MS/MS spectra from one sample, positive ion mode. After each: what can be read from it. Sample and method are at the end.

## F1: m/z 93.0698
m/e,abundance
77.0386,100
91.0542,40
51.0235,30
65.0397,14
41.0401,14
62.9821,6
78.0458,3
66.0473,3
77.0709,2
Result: The ion is C7H9+. Confidence 1.00.
Fragment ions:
51.0235 C4H3+
77.0386 C6H5+

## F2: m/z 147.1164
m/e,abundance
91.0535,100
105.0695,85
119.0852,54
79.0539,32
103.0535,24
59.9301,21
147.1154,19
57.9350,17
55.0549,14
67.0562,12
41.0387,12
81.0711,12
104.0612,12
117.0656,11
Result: The ion is C11H15+. Confidence 1.00.
Fragment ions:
41.0387 C3H5+
55.0549 C4H7+
79.0539 C6H7+
91.0535 C7H7+
103.0535 C8H7+
104.0612 C8H8+•
105.0695 C8H9+
119.0852 C9H11+
147.1154 C11H15+ (precursor)

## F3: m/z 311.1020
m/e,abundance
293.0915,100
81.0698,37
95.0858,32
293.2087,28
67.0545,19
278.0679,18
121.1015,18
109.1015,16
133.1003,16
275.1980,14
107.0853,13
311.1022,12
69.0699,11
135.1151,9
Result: Likely formula C17H14N2O4 ([M+H]+, ion C17H15N2O4+). Confidence 0.77.
Fragment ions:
67.0545 C5H7+
69.0699 C5H9+
81.0698 C6H9+
278.0679 C16H10N2O3+•
293.0915 C17H13N2O3+
311.1022 C17H15N2O4+ (precursor)

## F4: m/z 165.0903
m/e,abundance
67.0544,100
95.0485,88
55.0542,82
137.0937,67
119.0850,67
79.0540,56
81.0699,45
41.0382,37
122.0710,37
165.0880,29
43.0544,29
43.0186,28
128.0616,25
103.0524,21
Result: The ion is C10H13O2+. Confidence 1.00.
Chance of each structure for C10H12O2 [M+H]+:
Eugenol, C=CCc1ccc(O)c(OC)c1: 14%
something else: 86%
Fragment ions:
41.0382 C3H5+
43.0186 C2H3O+
43.0544 C3H7+
55.0542 C4H7+
67.0544 C5H7+
79.0540 C6H7+
81.0699 C6H9+
95.0485 C6H7O+
119.0850 C9H11+
128.0616 C10H8+•

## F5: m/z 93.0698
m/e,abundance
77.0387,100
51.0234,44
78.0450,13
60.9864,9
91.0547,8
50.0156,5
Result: The ion is C7H9+. Confidence 1.00.
Fragment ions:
51.0234 C4H3+
77.0387 C6H5+

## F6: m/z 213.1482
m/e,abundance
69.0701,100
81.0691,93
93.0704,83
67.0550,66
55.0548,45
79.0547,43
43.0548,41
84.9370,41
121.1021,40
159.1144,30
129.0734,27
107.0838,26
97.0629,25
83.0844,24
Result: The ion is C12H21O3+. Confidence 1.00.
Fragment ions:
43.0548 C3H7+
55.0548 C4H7+
67.0550 C5H7+
69.0701 C5H9+
79.0547 C6H7+
81.0691 C6H9+
83.0844 C6H11+
93.0704 C7H9+

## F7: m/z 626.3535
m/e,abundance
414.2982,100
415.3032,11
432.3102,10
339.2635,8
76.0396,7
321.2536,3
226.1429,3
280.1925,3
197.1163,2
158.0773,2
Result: Likely formula C32H51NO11 ([M+H]+, ion C32H52NO11+). Likely class: Steroids and steroid derivatives. Confidence 0.92.
Chance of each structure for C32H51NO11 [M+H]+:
CC(CCC(=O)NCC(=O)O)C1CCC2C3CCC4CC(OC5OC(C(=O)O)C(O)C(O)C5O)CCC4(C)C3CC(O)C12C (in silico): 17%
Glycochenodeoxycholic acid 3-glucuronide, CC(CCC(=O)NCC(=O)O)C1CCC2C3C(O)CC4CC(OC5OC(C(=O)O)C(O)C(O)C5O)CCC4(C)C3CCC12C: 15%
something else: 68%
Fragment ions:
76.0396 C2H6NO2+
414.2982 C26H40NO3+
432.3102 C26H42NO4+

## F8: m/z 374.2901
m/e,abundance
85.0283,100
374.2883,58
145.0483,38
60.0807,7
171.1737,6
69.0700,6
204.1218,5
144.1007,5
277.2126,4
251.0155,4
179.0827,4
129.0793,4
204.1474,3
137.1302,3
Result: acylcarnitine; CAR 13:0;O; C20H39NO5; [M+H]+.
Fragment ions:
60.0807 C3H10N+
69.0700 C5H9+
85.0283 C4H5O2+
144.1007 C7H14NO2+
145.0483 C6H9O4+
171.1737 C11H23O+
204.1218 C9H18NO4+
374.2883 C20H40NO5+ (precursor)

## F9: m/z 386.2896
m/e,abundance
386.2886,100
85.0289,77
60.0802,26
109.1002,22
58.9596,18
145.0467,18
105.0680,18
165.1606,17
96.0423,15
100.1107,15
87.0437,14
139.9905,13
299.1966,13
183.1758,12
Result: CAR 14:1;O, C21H39NO5, [M+H]+; acylcarnitine by its class-specific fragments.
Fragment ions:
60.0802 C3H10N+
85.0289 C4H5O2+
87.0437 C4H7O2+
109.1002 C8H13+
386.2886 C21H40NO5+ (precursor)

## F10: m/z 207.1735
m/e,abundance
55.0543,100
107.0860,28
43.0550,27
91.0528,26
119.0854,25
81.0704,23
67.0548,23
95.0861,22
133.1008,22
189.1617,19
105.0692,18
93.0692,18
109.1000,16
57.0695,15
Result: Likely formula C14H22O ([M+H]+, ion C14H23O+). Confidence 0.94.
Fragment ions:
43.0550 C3H7+
55.0543 C4H7+
57.0695 C4H9+
67.0548 C5H7+
81.0704 C6H9+
93.0692 C7H9+
95.0861 C7H11+
105.0692 C8H9+
107.0860 C8H11+
109.1000 C8H13+
119.0854 C9H11+
133.1008 C10H13+

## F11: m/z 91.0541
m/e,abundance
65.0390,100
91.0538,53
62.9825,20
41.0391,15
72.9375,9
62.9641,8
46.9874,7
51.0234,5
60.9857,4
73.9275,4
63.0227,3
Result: The ion is C7H7+. Confidence 0.99.
Fragment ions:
41.0391 C3H5+
51.0234 C4H3+
65.0390 C5H5+
91.0538 C7H7+ (precursor)

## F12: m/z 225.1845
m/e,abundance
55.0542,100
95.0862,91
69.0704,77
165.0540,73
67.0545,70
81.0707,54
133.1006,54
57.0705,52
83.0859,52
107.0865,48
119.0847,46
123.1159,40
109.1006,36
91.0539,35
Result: The ion is C14H25O2+. Confidence 1.00.
Fragment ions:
55.0542 C4H7+
57.0705 C4H9+
67.0545 C5H7+
69.0704 C5H9+
81.0707 C6H9+
83.0859 C6H11+
91.0539 C7H7+
95.0862 C7H11+
109.1006 C8H13+
119.0847 C9H11+
123.1159 C9H15+

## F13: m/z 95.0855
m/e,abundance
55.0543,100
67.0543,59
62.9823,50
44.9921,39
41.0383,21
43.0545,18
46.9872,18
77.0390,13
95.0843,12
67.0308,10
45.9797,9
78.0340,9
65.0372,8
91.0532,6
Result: The ion is C7H11+. May be an in-source fragment. Confidence 0.97.
Fragment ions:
41.0383 C3H5+
43.0545 C3H7+
55.0543 C4H7+
67.0543 C5H7+
95.0843 C7H11+ (precursor)

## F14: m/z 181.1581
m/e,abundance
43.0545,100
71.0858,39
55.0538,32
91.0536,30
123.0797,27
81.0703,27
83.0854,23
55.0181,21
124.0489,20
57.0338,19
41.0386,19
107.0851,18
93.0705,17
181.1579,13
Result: The ion is C12H21O+. Confidence 0.98.
Fragment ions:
41.0386 C3H5+
43.0545 C3H7+
55.0181 C3H3O+
55.0538 C4H7+
57.0338 C3H5O+
71.0858 C5H11+
81.0703 C6H9+
83.0854 C6H11+
91.0536 C7H7+
93.0705 C7H9+
107.0851 C8H11+
123.0797 C8H11O+
181.1579 C12H21O+ (precursor)

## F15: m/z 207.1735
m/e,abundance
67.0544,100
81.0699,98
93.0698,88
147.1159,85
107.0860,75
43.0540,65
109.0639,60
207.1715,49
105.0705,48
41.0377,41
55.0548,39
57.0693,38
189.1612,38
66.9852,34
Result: Likely formula C14H22O ([M+H]+, ion C14H23O+). Confidence 0.98.
Fragment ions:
41.0377 C3H5+
43.0540 C3H7+
55.0548 C4H7+
57.0693 C4H9+
67.0544 C5H7+
81.0699 C6H9+
93.0698 C7H9+
105.0705 C8H9+
107.0860 C8H11+
109.0639 C7H9O+
147.1159 C11H15+
207.1715 C14H23O+ (precursor)

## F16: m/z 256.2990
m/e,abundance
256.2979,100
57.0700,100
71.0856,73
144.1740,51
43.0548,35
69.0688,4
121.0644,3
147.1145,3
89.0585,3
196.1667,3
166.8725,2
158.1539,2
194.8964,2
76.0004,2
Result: The ion is C17H38N+. Likely class: Organonitrogen compounds. Confidence 0.99.
Fragment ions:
43.0548 C3H7+
57.0700 C4H9+
71.0856 C5H11+
144.1740 C9H22N+
256.2979 C17H38N+ (precursor)

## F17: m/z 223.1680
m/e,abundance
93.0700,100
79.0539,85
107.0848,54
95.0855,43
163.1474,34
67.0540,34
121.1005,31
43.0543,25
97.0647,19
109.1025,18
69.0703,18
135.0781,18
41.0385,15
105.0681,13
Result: The ion is C14H23O2+. Confidence 1.00.
Fragment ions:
41.0385 C3H5+
43.0543 C3H7+
67.0540 C5H7+
69.0703 C5H9+
79.0539 C6H7+
93.0700 C7H9+
95.0855 C7H11+
97.0647 C6H9O+
107.0848 C8H11+
121.1005 C9H13+
163.1474 C12H19+

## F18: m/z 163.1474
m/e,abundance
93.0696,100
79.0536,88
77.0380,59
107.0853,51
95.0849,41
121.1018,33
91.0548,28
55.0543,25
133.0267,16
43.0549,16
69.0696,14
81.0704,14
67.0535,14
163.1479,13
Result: The ion is C12H19+. Confidence 1.00.
Fragment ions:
43.0549 C3H7+
55.0543 C4H7+
67.0535 C5H7+
69.0696 C5H9+
77.0380 C6H5+
79.0536 C6H7+
81.0704 C6H9+
91.0548 C7H7+
93.0696 C7H9+
95.0849 C7H11+
107.0853 C8H11+
121.1018 C9H13+
163.1479 C12H19+ (precursor)

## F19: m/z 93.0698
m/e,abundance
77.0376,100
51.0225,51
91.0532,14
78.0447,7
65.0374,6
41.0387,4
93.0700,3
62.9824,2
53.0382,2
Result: The ion is C7H9+. May be an in-source fragment. Confidence 0.95.
Fragment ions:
41.0387 C3H5+
51.0225 C4H3+
77.0376 C6H5+
93.0700 C7H9+ (precursor)

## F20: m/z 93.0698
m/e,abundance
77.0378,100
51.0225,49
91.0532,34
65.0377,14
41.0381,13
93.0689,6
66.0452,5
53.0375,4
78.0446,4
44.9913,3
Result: The ion is C7H9+. Confidence 1.00.
Fragment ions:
41.0381 C3H5+
51.0225 C4H3+
53.0375 C4H5+
65.0377 C5H5+
77.0378 C6H5+
93.0689 C7H9+ (precursor)

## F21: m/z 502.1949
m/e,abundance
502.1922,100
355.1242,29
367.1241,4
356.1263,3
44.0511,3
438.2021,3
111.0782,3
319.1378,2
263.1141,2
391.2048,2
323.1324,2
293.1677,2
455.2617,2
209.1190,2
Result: No annotation.

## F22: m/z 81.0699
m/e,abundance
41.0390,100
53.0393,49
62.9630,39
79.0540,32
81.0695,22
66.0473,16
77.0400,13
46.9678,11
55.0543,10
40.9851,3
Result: The ion is C6H9+. May be an in-source fragment. Confidence 0.98.
Fragment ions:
41.0390 C3H5+
53.0393 C4H5+
55.0543 C4H7+
81.0695 C6H9+ (precursor)

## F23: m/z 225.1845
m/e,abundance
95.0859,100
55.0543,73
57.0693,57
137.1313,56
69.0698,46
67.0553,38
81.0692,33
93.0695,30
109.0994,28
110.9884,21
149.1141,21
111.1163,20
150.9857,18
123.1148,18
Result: The ion is C14H25O2+. Confidence 1.00.
Fragment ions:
55.0543 C4H7+
57.0693 C4H9+
69.0698 C5H9+
81.0692 C6H9+
93.0695 C7H9+
95.0859 C7H11+
111.1163 C8H15+
137.1313 C10H17+

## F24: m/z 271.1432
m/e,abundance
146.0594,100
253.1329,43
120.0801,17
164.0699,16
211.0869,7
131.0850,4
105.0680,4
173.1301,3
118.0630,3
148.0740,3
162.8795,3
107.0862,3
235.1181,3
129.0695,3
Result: Likely formula C16H18N2O2 ([M+H]+, ion C16H19N2O2+). Confidence 0.82.
Fragment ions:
120.0801 C8H10N+
131.0850 C10H11+
146.0594 C9H8NO+
164.0699 C9H10NO2+
211.0869 C13H11N2O+
253.1329 C16H17N2O+

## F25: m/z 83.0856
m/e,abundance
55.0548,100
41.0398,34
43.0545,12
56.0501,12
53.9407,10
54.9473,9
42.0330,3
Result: The ion is C6H11+. Confidence 0.94.
Fragment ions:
43.0545 C3H7+
55.0548 C4H7+

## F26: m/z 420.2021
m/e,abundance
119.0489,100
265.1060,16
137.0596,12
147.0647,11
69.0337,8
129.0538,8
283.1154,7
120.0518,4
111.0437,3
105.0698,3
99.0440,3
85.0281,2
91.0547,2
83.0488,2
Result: Likely formula C22H26O7 ([M+NH4]+, ion C22H30NO7+). Likely class: Benzene and substituted derivatives. Confidence 0.98.
Fragment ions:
69.0337 C4H5O+
119.0489 C8H7O+
129.0538 C6H9O3+
137.0596 C8H9O2+
147.0647 C6H11O4+
265.1060 C14H17O5+

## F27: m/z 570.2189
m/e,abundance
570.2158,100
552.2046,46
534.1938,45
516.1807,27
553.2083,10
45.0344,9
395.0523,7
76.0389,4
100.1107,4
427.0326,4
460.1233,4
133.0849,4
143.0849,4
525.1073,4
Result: Best formula C26H26F3N9O3 as [M+H]+; not identified further.
Fragment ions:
45.0344 C2H5O+
76.0389 C2H6NO2+
534.1938 C26H24F2N8O3+•
552.2046 C26H25F3N9O2+
570.2158 C26H27F3N9O3+ (precursor)

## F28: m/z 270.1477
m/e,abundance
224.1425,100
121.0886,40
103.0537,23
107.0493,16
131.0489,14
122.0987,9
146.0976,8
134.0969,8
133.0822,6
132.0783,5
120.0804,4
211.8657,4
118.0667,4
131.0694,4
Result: Likely formula C17H19NO2 ([M+H]+, ion C17H20NO2+). Likely class: Carboxylic acids and derivatives. Confidence 0.97.
Chance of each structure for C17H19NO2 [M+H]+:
Cc1cc(C)cc(NC(Cc2ccccc2)C(=O)O)c1 (in silico): 12%
2-(3,4-dimethylanilino)-3-phenylpropanoic acid, Cc1ccc(NC(Cc2ccccc2)C(=O)O)cc1C: 3%
2-(2,6-dimethylanilino)-3-phenylpropanoic acid, Cc1cccc(C)c1NC(Cc1ccccc1)C(=O)O: 3%
something else: 82%
Fragment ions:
103.0537 C8H7+
107.0493 C7H7O+
121.0886 C8H11N+•
131.0489 C9H7O+
134.0969 C9H12N+
224.1425 C16H18N+

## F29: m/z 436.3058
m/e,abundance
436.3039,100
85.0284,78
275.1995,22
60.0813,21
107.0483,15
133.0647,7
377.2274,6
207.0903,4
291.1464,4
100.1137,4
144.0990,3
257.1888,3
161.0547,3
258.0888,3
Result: Level 3: CAR 18:4;O | C25H41NO5 | [M+H]+.
Fragment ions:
60.0813 C3H10N+
85.0284 C4H5O2+
107.0483 C7H7O+
133.0647 C9H9O+
257.1888 C18H25O+
275.1995 C18H27O2+
436.3039 C25H42NO5+ (precursor)

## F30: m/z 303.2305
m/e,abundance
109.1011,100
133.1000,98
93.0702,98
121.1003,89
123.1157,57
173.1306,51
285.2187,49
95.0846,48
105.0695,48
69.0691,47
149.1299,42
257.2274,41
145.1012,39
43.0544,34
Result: The ion is C20H31O2+. Confidence 1.00.
Fragment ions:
43.0544 C3H7+
69.0691 C5H9+
93.0702 C7H9+
95.0846 C7H11+
105.0695 C8H9+
109.1011 C8H13+
121.1003 C9H13+
123.1157 C9H15+
133.1000 C10H13+
145.1012 C11H13+

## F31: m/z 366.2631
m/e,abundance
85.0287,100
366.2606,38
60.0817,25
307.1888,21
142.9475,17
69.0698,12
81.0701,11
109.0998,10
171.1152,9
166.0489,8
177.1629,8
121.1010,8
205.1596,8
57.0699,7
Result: acylcarnitine; CAR 14:3; C21H35NO4; [M+H]+. Double-bond position and branching are not determined.
Fragment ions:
57.0699 C4H9+
69.0698 C5H9+
81.0701 C6H9+
85.0287 C4H5O2+
121.1010 C9H13+
166.0489 C8H8NO3+
177.1629 C13H21+
307.1888 C18H27O4+
366.2606 C21H36NO4+ (precursor)

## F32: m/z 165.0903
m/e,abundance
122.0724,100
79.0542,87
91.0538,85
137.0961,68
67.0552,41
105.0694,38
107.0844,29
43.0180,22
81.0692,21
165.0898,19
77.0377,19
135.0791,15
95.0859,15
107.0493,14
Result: Likely formula C10H12O2 ([M+H]+, ion C10H13O2+). Confidence 0.98.
Chance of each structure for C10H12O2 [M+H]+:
4-Methoxy-2,5-dimethylbenzaldehyde, COc1cc(C)c(C=O)cc1C: 8%
4-Methoxy-2,3-dimethylbenzaldehyde, COc1ccc(C=O)c(C)c1C: 5%
something else: 87%
Fragment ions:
43.0180 C2H3O+
77.0377 C6H5+
79.0542 C6H7+
81.0692 C6H9+
91.0538 C7H7+
95.0859 C7H11+
105.0694 C8H9+
107.0493 C7H7O+
107.0844 C8H11+
122.0724 C8H10O+•
137.0961 C9H13O+
165.0898 C10H13O2+ (precursor)

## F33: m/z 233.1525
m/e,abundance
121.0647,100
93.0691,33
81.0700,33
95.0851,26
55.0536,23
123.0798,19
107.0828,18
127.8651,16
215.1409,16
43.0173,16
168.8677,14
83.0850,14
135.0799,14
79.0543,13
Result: The ion is C15H21O2+. Confidence 0.96.
Fragment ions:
43.0173 C2H3O+
55.0536 C4H7+
79.0543 C6H7+
81.0700 C6H9+
83.0850 C6H11+
93.0691 C7H9+
95.0851 C7H11+
121.0647 C8H9O+
123.0798 C8H11O+
135.0799 C9H11O+

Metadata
Sample origin: Homo sapiens
Acquired on: 6545 Q-TOF LC/MS
Study: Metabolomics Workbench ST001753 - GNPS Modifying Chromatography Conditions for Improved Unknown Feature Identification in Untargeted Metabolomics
